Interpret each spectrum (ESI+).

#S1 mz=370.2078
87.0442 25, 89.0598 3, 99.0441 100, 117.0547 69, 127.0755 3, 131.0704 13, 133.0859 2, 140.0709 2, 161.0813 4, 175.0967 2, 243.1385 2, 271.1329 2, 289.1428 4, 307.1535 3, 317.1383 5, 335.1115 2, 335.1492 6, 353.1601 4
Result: Ion C15H32NO9+, likely [M+NH4]+ of C15H28O9; structure open. Likely class: Carboxylic acids and derivatives. Retention time: 312 s.
Chance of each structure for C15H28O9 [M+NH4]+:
COC(=O)CCOCCOCCOCCOCCOCCC(=O)O, p=10%
COC(=O)CCOCCOCCOCCOCCOCC(=O)OC, p=4%
something else, p=86%
Fragment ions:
m/z 87.0442 C4H7O2+
m/z 99.0441 C5H7O2+
m/z 117.0547 C5H9O3+
m/z 131.0704 C6H11O3+
m/z 161.0813 C7H13O4+

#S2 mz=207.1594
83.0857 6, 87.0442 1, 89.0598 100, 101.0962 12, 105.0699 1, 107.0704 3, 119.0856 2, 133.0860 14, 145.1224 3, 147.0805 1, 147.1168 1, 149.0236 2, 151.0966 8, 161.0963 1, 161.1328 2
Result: Triethylene glycol monobutyl ether, CCCCOCCOCCOCCO; C10H22O4, [M+H]+. No standard was run. Likely class: Organooxygen compounds. Retention time: 317 s.
Chance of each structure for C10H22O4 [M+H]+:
Triethylene glycol monobutyl ether, CCCCOCCOCCOCCO, p=98%
something else, p=2%
Fragment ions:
m/z 83.0857 C6H11+
m/z 89.0598 C4H9O2+ from *CCOCCO
m/z 101.0962 C6H13O+ from *CCOCCCC
m/z 133.0860 C6H13O3+ from *CCOCCOCCO
m/z 151.0966 C6H15O4+ from *OCCOCCOCCO

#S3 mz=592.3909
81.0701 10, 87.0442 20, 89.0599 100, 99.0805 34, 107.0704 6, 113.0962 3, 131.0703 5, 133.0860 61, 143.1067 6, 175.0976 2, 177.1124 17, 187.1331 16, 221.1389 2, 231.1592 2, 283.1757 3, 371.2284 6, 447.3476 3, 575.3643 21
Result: Ion C26H58NO13+, likely [M+NH4]+ of C26H54O13; structure open. Likely class: Organooxygen compounds. Retention time: 317 s.
Fragment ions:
m/z 81.0701 C6H9+
m/z 87.0442 C4H7O2+
m/z 89.0599 C4H9O2+
m/z 99.0805 C6H11O+
m/z 107.0704 C4H11O3+
m/z 131.0703 C6H11O3+
m/z 133.0860 C6H13O3+
m/z 143.1067 C8H15O2+
m/z 177.1124 C8H17O4+
m/z 187.1331 C10H19O3+
m/z 371.2284 C16H35O9+
m/z 575.3643 C26H55O13+ (NH3 lost)

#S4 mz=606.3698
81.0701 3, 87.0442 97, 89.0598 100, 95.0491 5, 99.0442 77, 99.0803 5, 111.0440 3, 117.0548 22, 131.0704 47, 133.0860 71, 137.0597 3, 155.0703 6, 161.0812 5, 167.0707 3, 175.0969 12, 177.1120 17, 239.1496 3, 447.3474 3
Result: Ion C26H56NO14+, likely [M+NH4]+ of C26H52O14; structure open. Retention time: 322 s.
Chance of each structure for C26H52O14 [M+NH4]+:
COC(=O)CCOCCOCCOCCOCCOCCOCCOCCOCCOCCOCCOCCO, p=47%
something else, p=53%
Fragment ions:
m/z 87.0442 C4H7O2+
m/z 89.0598 C4H9O2+
m/z 95.0491 C6H7O+
m/z 99.0442 C5H7O2+
m/z 99.0803 C6H11O+
m/z 117.0548 C5H9O3+
m/z 131.0704 C6H11O3+
m/z 133.0860 C6H13O3+
m/z 155.0703 C8H11O3+
m/z 161.0812 C7H13O4+
m/z 175.0969 C8H15O4+
m/z 177.1120 C8H17O4+

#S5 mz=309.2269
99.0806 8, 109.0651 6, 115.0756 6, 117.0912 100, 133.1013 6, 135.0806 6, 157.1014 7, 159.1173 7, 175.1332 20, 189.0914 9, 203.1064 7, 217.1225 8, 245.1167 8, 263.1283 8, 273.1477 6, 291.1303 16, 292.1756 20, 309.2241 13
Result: Ion C15H33O6+, likely [M+H]+ of C15H32O6; structure open. Retention time: 326 s.
Fragment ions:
m/z 99.0806 C6H11O+
m/z 109.0651 C7H9O+
m/z 115.0756 C6H11O2+
m/z 117.0912 C6H13O2+
m/z 133.1013 C10H13+
m/z 135.0806 C9H11O+
m/z 157.1014 C12H13+
m/z 159.1173 C12H15+
m/z 175.1332 C9H19O3+
m/z 309.2241 precursor

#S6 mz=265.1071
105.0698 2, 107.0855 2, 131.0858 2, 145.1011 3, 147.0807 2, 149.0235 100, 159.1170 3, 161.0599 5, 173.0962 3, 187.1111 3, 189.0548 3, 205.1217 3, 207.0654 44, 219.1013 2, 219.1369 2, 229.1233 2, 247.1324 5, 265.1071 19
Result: Ion formula C14H17O5+; adduct and structure open. Retention time: 326 s.
Fragment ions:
m/z 149.0235 C8H5O3+
m/z 161.0599 C10H9O2+
m/z 207.0654 C11H11O4+ (C3H6O lost)
m/z 265.1071 precursor

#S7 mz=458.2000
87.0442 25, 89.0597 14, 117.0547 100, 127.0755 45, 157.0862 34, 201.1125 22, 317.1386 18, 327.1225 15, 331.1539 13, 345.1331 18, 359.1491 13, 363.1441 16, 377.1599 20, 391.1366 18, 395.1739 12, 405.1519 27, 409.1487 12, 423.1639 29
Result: Ion C21H32NO10+, likely [M+NH4]+ of C21H28O10; structure open. Retention time: 327 s.
Fragment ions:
m/z 87.0442 C4H7O2+
m/z 89.0597 C4H9O2+
m/z 117.0547 C5H9O3+
m/z 127.0755 C7H11O2+
m/z 157.0862 C8H13O3+
m/z 201.1125 C10H17O4+
m/z 317.1386 C18H21O5+
m/z 327.1225 C19H19O5+
m/z 331.1539 C19H23O5+
m/z 345.1331 C19H21O6+
m/z 359.1491 C20H23O6+ (CH9NO4 lost)
m/z 363.1441 C19H23O7+ (C2H9NO3 lost)
m/z 377.1599 C20H25O7+ (CH7NO3 lost)
m/z 409.1487 C20H25O9+ (CH7NO lost)
m/z 423.1639 C21H27O9+ (H2O + NH3 lost)

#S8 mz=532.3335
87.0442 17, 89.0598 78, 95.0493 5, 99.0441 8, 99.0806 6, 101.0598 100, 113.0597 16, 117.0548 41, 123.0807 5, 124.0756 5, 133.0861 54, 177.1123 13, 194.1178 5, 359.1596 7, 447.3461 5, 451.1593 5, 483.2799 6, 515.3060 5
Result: Ion C23H50NO12+, likely [M+NH4]+ of C23H46O12; structure open. Retention time: 329 s.
Chance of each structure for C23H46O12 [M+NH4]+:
COC(=O)CCCOCCOCCOCCOCCOCCOCCOCCOCCOCCO (in silico), p=4%
CCOC(=O)CCOCCOCCOCCOCCOCCOCCOCCOCCOCCO, p=4%
OCCOCCOCCOCCOCCOCCOCCOCCOCCOCCOCC1CO1, p=3%
something else, p=89%
Fragment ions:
m/z 87.0442 C4H7O2+
m/z 89.0598 C4H9O2+
m/z 95.0493 C6H7O+
m/z 99.0441 C5H7O2+
m/z 99.0806 C6H11O+
m/z 101.0598 C5H9O2+
m/z 113.0597 C6H9O2+
m/z 117.0548 C5H9O3+
m/z 123.0807 C8H11O+
m/z 133.0861 C6H13O3+
m/z 177.1123 C8H17O4+
m/z 194.1178 C11H16NO2+
m/z 483.2799 C22H43O11+ (CH7NO lost)
m/z 515.3060 C23H47O12+ (NH3 lost)

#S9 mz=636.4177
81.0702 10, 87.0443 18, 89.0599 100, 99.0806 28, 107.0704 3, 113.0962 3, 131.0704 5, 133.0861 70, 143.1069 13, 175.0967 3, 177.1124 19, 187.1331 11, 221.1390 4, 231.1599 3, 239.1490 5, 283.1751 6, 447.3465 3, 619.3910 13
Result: Ion C28H62NO14+, likely [M+NH4]+ of C28H58O14; structure open. Retention time: 330 s.
Fragment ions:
m/z 81.0702 C6H9+
m/z 87.0443 C4H7O2+
m/z 89.0599 C4H9O2+
m/z 99.0806 C6H11O+
m/z 131.0704 C6H11O3+
m/z 133.0861 C6H13O3+
m/z 143.1069 C8H15O2+
m/z 177.1124 C8H17O4+
m/z 187.1331 C10H19O3+
m/z 239.1490 C10H23O6+
m/z 283.1751 C12H27O7+
m/z 619.3910 C28H59O14+ (NH3 lost)

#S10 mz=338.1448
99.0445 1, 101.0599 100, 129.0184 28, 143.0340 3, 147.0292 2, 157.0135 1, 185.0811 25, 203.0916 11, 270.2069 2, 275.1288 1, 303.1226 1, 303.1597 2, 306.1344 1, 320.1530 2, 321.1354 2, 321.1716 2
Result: Formula only (level 4): ion C13H24NO9+; adduct uncertain. Retention time: 331 s.
Fragment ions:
m/z 101.0599 C5H9O2+
m/z 129.0184 C5H5O4+
m/z 185.0811 C9H13O4+
m/z 203.0916 C9H15O5+

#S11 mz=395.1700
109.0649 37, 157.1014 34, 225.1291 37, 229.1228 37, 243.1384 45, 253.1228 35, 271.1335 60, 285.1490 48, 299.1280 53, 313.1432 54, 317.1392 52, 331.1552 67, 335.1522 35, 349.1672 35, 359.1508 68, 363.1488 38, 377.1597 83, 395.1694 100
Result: Ion formula C20H27O8+; adduct and structure open. Retention time: 332 s.
Fragment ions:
m/z 109.0649 C7H9O+
m/z 157.1014 C12H13+
m/z 229.1228 C15H17O2+
m/z 243.1384 C16H19O2+
m/z 253.1228 C17H17O2+
m/z 271.1335 C17H19O3+
m/z 285.1490 C18H21O3+
m/z 299.1280 C18H19O4+ (C2H8O4 lost)
m/z 313.1432 C19H21O4+ (CH6O4 lost)
m/z 317.1392 C18H21O5+ (C2H6O3 lost)
m/z 331.1552 C19H23O5+ (CH2O2 + H2O lost)
m/z 377.1597 C20H25O7+ (H2O lost)
m/z 395.1694 precursor

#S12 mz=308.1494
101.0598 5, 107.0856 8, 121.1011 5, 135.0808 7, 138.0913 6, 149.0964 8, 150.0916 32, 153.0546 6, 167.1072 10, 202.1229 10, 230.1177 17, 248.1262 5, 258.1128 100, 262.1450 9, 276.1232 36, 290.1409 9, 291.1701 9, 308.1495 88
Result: Ion formula C16H22NO5+; adduct and structure open. Retention time: 339 s.
Fragment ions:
m/z 101.0598 C5H9O2+
m/z 107.0856 C8H11+
m/z 121.1011 C9H13+
m/z 135.0808 C9H11O+
m/z 138.0913 C8H12NO+
m/z 149.0964 C10H13O+
m/z 150.0916 C9H12NO+
m/z 153.0546 C8H9O3+
m/z 167.1072 C10H15O2+
m/z 202.1229 C13H16NO+
m/z 230.1177 C14H16NO2+ (C2H6O3 lost)
m/z 258.1128 C15H16NO3+ (CH6O2 lost)
m/z 262.1450 C15H20NO3+ (CH2O2 lost)
m/z 276.1232 C15H18NO4+ (CH4O lost)
m/z 308.1495 precursor

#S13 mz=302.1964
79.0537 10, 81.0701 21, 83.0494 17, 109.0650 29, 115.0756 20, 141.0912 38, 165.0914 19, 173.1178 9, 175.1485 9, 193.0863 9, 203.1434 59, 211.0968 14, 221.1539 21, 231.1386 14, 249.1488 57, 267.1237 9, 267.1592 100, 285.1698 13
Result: Ion formula C15H28NO5+; adduct and structure open. Retention time: 339 s.
Fragment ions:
m/z 79.0537 C6H7+
m/z 81.0701 C6H9+
m/z 83.0494 C5H7O+
m/z 109.0650 C7H9O+
m/z 115.0756 C6H11O2+
m/z 141.0912 C8H13O2+
m/z 165.0914 C10H13O2+
m/z 173.1178 C9H17O3+
m/z 175.1485 C13H19+
m/z 203.1434 C14H19O+ (CH9NO4 lost)
m/z 221.1539 C14H21O2+ (CH7NO3 lost)
m/z 231.1386 C15H19O2+ (H9NO3 lost)
m/z 249.1488 C15H21O3+ (2 H2O + NH3 lost)
m/z 267.1592 C15H23O4+ (H2O + NH3 lost)
m/z 285.1698 C15H25O5+ (NH3 lost)

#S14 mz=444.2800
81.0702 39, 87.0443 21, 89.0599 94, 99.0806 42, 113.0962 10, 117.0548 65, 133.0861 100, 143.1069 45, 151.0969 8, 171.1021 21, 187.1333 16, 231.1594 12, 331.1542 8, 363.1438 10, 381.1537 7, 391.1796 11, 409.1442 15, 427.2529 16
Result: Ion C19H42NO10+, likely [M+NH4]+ of C19H38O10; structure open. Retention time: 341 s.
Fragment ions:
m/z 81.0702 C6H9+
m/z 87.0443 C4H7O2+
m/z 89.0599 C4H9O2+
m/z 99.0806 C6H11O+
m/z 113.0962 C7H13O+
m/z 117.0548 C5H9O3+
m/z 133.0861 C6H13O3+
m/z 143.1069 C8H15O2+
m/z 151.0969 C6H15O4+
m/z 171.1021 C9H15O3+
m/z 187.1333 C10H19O3+
m/z 231.1594 C12H23O4+
m/z 427.2529 C19H39O10+ (NH3 lost)

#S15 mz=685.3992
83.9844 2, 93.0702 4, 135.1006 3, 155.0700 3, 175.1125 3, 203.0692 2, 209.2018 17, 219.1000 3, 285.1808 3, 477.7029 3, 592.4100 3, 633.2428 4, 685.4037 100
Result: Unknown. Retention time: 342 s.

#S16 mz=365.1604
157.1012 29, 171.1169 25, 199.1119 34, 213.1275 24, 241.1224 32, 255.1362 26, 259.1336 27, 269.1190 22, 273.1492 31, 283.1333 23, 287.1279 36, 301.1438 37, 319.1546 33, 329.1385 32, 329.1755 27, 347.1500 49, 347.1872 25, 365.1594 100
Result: Ion formula C19H25O7+; adduct and structure open. Retention time: 345 s.
Fragment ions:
m/z 157.1012 C12H13+
m/z 171.1169 C13H15+
m/z 199.1119 C14H15O+
m/z 213.1275 C15H17O+
m/z 241.1224 C16H17O2+
m/z 259.1336 C16H19O3+
m/z 273.1492 C17H21O3+ (C2H4O4 lost)
m/z 283.1333 C18H19O3+ (CH6O4 lost)
m/z 287.1279 C17H19O4+ (C2H6O3 lost)
m/z 301.1438 C18H21O4+ (CH2O2 + H2O lost)
m/z 319.1546 C18H23O5+ (CH2O2 lost)
m/z 329.1385 C19H21O5+ (2 H2O lost)
m/z 347.1500 C19H23O6+ (H2O lost)
m/z 365.1594 precursor

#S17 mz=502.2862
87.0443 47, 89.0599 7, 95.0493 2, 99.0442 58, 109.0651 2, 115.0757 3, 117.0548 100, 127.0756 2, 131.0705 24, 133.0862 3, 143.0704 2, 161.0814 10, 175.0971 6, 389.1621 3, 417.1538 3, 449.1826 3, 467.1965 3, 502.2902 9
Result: Ion C21H44NO12+, likely [M+NH4]+ of C21H40O12; structure open. Retention time: 347 s.
Chance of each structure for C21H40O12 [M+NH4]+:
COC(=O)CCOCCOCCOCCOCCOCCOCCOCCOCCC(=O)O, p=28%
COC(=O)CCOCCOCCOCCOCCOCCOCCOCCOCC(=O)OC, p=14%
CC(=O)OCCOCCOCCOCCOCCOCCOCCOCCOCCC(=O)O, p=6%
something else, p=52%
Fragment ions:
m/z 87.0443 C4H7O2+
m/z 89.0599 C4H9O2+
m/z 99.0442 C5H7O2+
m/z 117.0548 C5H9O3+
m/z 131.0705 C6H11O3+
m/z 161.0814 C7H13O4+
m/z 175.0971 C8H15O4+
m/z 502.2902 precursor

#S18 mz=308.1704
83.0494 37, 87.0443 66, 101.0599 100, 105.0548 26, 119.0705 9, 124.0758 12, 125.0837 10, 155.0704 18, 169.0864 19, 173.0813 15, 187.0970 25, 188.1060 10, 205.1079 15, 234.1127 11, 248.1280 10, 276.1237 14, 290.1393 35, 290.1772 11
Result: Ion C13H26NO7+, likely [M+NH4]+ of C13H22O7; structure open. Retention time: 347 s.
Fragment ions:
m/z 83.0494 C5H7O+
m/z 87.0443 C4H7O2+
m/z 101.0599 C5H9O2+
m/z 105.0548 C4H9O3+
m/z 119.0705 C5H11O3+
m/z 155.0704 C8H11O3+
m/z 169.0864 C9H13O3+
m/z 173.0813 C8H13O4+
m/z 187.0970 C9H15O4+
m/z 205.1079 C9H17O5+

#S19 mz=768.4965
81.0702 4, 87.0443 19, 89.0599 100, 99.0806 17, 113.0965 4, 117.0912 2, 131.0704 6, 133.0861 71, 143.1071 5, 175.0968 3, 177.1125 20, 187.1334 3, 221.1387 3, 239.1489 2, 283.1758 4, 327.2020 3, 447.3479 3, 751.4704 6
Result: Ion C34H74NO17+, likely [M+NH4]+ of C34H70O17; structure open. Likely class: Organooxygen compounds. Retention time: 348 s.
Chance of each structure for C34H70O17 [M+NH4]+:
CCC(CO)(COCCOCCOCCOCCOCCOCCOCCO)COCCOCCOCCOCCOCCOCCOCCO (in silico), p=7%
CCC(COCCOCCOCCOCCO)(COCCOCCOCCOCCOCCO)COCCOCCOCCOCCOCCO (in silico), p=4%
something else, p=89%
Fragment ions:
m/z 81.0702 C6H9+
m/z 87.0443 C4H7O2+
m/z 89.0599 C4H9O2+
m/z 99.0806 C6H11O+
m/z 131.0704 C6H11O3+
m/z 133.0861 C6H13O3+
m/z 143.1071 C8H15O2+
m/z 177.1125 C8H17O4+
m/z 751.4704 C34H71O17+ (NH3 lost)

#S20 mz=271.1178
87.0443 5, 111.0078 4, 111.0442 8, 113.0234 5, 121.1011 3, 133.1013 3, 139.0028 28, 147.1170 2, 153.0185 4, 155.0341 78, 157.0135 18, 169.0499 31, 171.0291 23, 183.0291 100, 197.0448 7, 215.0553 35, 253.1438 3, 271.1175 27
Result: Ion formula C13H19O6+; adduct and structure open. Retention time: 351 s.
Fragment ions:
m/z 87.0443 C4H7O2+
m/z 111.0078 C5H3O3+
m/z 111.0442 C6H7O2+
m/z 113.0234 C5H5O3+
m/z 153.0185 C7H5O4+
m/z 155.0341 C7H7O4+
m/z 157.0135 C6H5O5+
m/z 169.0499 C8H9O4+
m/z 171.0291 C7H7O5+
m/z 183.0291 C8H7O5+ (C5H12O lost)
m/z 197.0448 C9H9O5+ (C4H10O lost)
m/z 215.0553 C9H11O6+ (C4H8 lost)
m/z 271.1175 precursor

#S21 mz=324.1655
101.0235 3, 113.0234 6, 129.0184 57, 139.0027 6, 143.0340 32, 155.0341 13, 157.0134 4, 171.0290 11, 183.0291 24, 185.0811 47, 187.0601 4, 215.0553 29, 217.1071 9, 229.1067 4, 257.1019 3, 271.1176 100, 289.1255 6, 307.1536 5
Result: Ion C13H26NO8+, likely [M+NH4]+ of C13H22O8; structure open. Likely class: Carboxylic acids and derivatives. Retention time: 352 s.
Fragment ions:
m/z 113.0234 C5H5O3+
m/z 129.0184 C5H5O4+
m/z 143.0340 C6H7O4+
m/z 155.0341 C7H7O4+
m/z 171.0290 C7H7O5+
m/z 217.1071 C10H17O5+
m/z 229.1067 C11H17O5+ (C2H9NO3 lost)
m/z 271.1176 C13H19O6+ (2 H2O + NH3 lost)

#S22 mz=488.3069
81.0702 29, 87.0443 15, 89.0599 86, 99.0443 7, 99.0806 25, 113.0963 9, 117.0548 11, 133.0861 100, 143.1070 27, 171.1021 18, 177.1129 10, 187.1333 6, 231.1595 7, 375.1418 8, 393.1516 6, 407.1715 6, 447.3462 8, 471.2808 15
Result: Ion C21H46NO11+, likely [M+NH4]+ of C21H42O11; structure open. Retention time: 353 s.
Fragment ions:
m/z 81.0702 C6H9+
m/z 87.0443 C4H7O2+
m/z 89.0599 C4H9O2+
m/z 99.0443 C5H7O2+
m/z 99.0806 C6H11O+
m/z 113.0963 C7H13O+
m/z 117.0548 C5H9O3+
m/z 133.0861 C6H13O3+
m/z 143.1070 C8H15O2+
m/z 171.1021 C9H15O3+
m/z 177.1129 C8H17O4+
m/z 187.1333 C10H19O3+
m/z 231.1595 C12H23O4+
m/z 471.2808 C21H43O11+ (NH3 lost)

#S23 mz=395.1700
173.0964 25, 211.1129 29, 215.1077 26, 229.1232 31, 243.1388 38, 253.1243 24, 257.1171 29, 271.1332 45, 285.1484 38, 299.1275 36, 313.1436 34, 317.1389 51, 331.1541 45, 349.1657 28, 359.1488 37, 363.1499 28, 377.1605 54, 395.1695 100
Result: Ion formula C20H27O8+; adduct and structure open. Retention time: 353 s.
Fragment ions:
m/z 173.0964 C12H13O+
m/z 211.1129 C15H15O+
m/z 215.1077 C14H15O2+
m/z 229.1232 C15H17O2+
m/z 243.1388 C16H19O2+
m/z 257.1171 C16H17O3+
m/z 271.1332 C17H19O3+
m/z 285.1484 C18H21O3+
m/z 299.1275 C18H19O4+ (C2H8O4 lost)
m/z 313.1436 C19H21O4+ (CH6O4 lost)
m/z 317.1389 C18H21O5+ (C2H6O3 lost)
m/z 331.1541 C19H23O5+ (CH2O2 + H2O lost)
m/z 349.1657 C19H25O6+ (CH2O2 lost)
m/z 359.1488 C20H23O6+ (2 H2O lost)
m/z 377.1605 C20H25O7+ (H2O lost)
m/z 395.1695 precursor

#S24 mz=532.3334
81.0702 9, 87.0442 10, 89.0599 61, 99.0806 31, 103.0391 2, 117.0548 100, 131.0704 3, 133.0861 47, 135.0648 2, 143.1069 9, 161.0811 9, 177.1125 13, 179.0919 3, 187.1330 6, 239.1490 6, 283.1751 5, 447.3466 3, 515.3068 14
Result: Ion C23H50NO12+, likely [M+NH4]+ of C23H46O12; structure open. Retention time: 353 s.
Fragment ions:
m/z 81.0702 C6H9+
m/z 87.0442 C4H7O2+
m/z 89.0599 C4H9O2+
m/z 99.0806 C6H11O+
m/z 117.0548 C5H9O3+
m/z 133.0861 C6H13O3+
m/z 143.1069 C8H15O2+
m/z 161.0811 C7H13O4+
m/z 177.1125 C8H17O4+
m/z 187.1330 C10H19O3+
m/z 239.1490 C10H23O6+
m/z 283.1751 C12H27O7+
m/z 515.3068 C23H47O12+ (NH3 lost)

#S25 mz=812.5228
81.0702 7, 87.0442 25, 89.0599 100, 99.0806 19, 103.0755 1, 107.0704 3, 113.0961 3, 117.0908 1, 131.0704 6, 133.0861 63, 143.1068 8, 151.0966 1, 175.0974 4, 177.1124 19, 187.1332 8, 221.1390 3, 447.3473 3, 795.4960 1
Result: Ion C36H78NO18+, likely [M+NH4]+ of C36H74O18; structure open. Likely class: Organooxygen compounds. Retention time: 355 s.
Chance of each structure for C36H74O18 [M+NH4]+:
CCC(COCCOCCOCCOCCOCCO)(COCCOCCOCCOCCOCCO)COCCOCCOCCOCCOCCO, p=30%
CCC(COCCOCCOCCOCCO)(COCCOCCOCCOCCO)COCCOCCOCCOCCOCCOCCOCCO (in silico), p=5%
CCC(CO)(COCCOCCOCCOCCOCCOCCOCCO)COCCOCCOCCOCCOCCOCCOCCOCCO (in silico), p=4%
something else, p=61%
Fragment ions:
m/z 81.0702 C6H9+
m/z 87.0442 C4H7O2+
m/z 89.0599 C4H9O2+
m/z 99.0806 C6H11O+
m/z 131.0704 C6H11O3+
m/z 133.0861 C6H13O3+
m/z 143.1068 C8H15O2+
m/z 177.1124 C8H17O4+
m/z 187.1332 C10H19O3+

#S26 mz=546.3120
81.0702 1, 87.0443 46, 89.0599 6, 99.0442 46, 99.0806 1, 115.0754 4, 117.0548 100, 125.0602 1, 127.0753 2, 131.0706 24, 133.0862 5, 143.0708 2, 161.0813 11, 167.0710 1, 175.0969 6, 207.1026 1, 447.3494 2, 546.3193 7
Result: Ion C23H48NO13+, likely [M+NH4]+ of C23H44O13; structure open. Likely class: Carboxylic acids and derivatives. Retention time: 356 s.
Chance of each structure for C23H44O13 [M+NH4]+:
COC(=O)CCOCCOCCOCCOCCOCCOCCOCCOCCOCCC(=O)O, p=18%
COC(=O)CCOCCOCCOCCOCCOCCOCCOCCOCCOCC(=O)OC, p=6%
something else, p=76%
Fragment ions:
m/z 87.0443 C4H7O2+
m/z 89.0599 C4H9O2+
m/z 99.0442 C5H7O2+
m/z 117.0548 C5H9O3+
m/z 131.0706 C6H11O3+
m/z 133.0862 C6H13O3+
m/z 161.0813 C7H13O4+
m/z 175.0969 C8H15O4+

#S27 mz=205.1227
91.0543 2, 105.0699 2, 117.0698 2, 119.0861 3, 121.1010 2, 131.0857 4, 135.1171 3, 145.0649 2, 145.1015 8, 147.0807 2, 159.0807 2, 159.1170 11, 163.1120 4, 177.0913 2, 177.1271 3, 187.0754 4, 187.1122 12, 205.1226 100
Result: Ion formula C13H17O2+; adduct and structure open. Retention time: 359 s.
Fragment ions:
m/z 91.0543 C7H7+
m/z 105.0699 C8H9+
m/z 117.0698 C9H9+ (C4H8O2 lost)
m/z 119.0861 C9H11+ (C4H6O2 lost)
m/z 121.1010 C9H13+ (C4H4O2 lost)
m/z 131.0857 C10H11+ (C3H6O2 lost)
m/z 135.1171 C10H15+ (C3H2O2 lost)
m/z 145.0649 C10H9O+ (C3H8O lost)
m/z 145.1015 C11H13+ (C2H4O2 lost)
m/z 147.0807 C10H11O+ (C3H6O lost)
m/z 159.0807 C11H11O+ (C2H6O lost)
m/z 159.1170 C12H15+ (CH2O2 lost)
m/z 163.1120 C11H15O+ (C2H2O lost)
m/z 177.0913 C11H13O2+ (C2H4 lost)
m/z 177.1271 C12H17O+ (CO lost)
m/z 187.1122 C13H15O+ (H2O lost)
m/z 205.1226 precursor

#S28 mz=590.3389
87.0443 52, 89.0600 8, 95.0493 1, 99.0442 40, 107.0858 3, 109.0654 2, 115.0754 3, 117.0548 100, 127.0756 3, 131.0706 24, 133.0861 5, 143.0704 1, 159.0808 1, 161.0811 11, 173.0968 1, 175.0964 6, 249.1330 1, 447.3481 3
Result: Ion C25H52NO14+, likely [M+NH4]+ of C25H48O14; structure open. Likely class: Carboxylic acids and derivatives. Retention time: 364 s.
Chance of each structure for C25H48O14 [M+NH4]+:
COC(=O)CCOCCOCCOCCOCCOCCOCCOCCOCCOCCOCCC(=O)O, p=26%
CC(=O)OCCOCCOCCOCCOCCOCCOCCOCCOCCOCCOCCC(=O)O, p=5%
COC(=O)CCOCCOCCOCCOCCOCCOCCOCCOCCOCCOCC(=O)OC, p=3%
something else, p=66%
Fragment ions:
m/z 87.0443 C4H7O2+
m/z 89.0600 C4H9O2+
m/z 99.0442 C5H7O2+
m/z 117.0548 C5H9O3+
m/z 131.0706 C6H11O3+
m/z 133.0861 C6H13O3+
m/z 161.0811 C7H13O4+
m/z 175.0964 C8H15O4+

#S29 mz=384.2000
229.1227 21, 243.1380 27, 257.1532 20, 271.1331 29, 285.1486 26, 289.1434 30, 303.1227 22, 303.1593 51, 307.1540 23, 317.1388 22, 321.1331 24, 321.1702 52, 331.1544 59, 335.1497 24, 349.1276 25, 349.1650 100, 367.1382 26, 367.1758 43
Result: Ion C19H30NO7+, likely [M+NH4]+ of C19H26O7; structure open. Retention time: 365 s.
Fragment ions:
m/z 243.1380 C16H19O2+
m/z 257.1532 C17H21O2+
m/z 271.1331 C17H19O3+
m/z 285.1486 C18H21O3+ (CH9NO4 lost)
m/z 289.1434 C17H21O4+ (C2H9NO3 lost)
m/z 303.1227 C17H19O5+ (C2H11NO2 lost)
m/z 303.1593 C18H23O4+ (CH7NO3 lost)
m/z 307.1540 C17H23O5+ (C2H7NO2 lost)
m/z 317.1388 C18H21O5+ (CH9NO2 lost)
m/z 321.1331 C17H21O6+ (C2H9NO lost)
m/z 321.1702 C18H25O5+ (CH5NO2 lost)
m/z 331.1544 C19H23O5+ (2 H2O + NH3 lost)
m/z 335.1497 C18H23O6+ (CH7NO lost)
m/z 349.1650 C19H25O6+ (H2O + NH3 lost)
m/z 367.1758 C19H27O7+ (NH3 lost)

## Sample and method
Source given for the study: environmental samples
MS platform: Q Exactive
Extract: solid-phase extraction (PPL)
Material: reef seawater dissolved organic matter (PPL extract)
Setting: coral reef, Moorea
Dataset: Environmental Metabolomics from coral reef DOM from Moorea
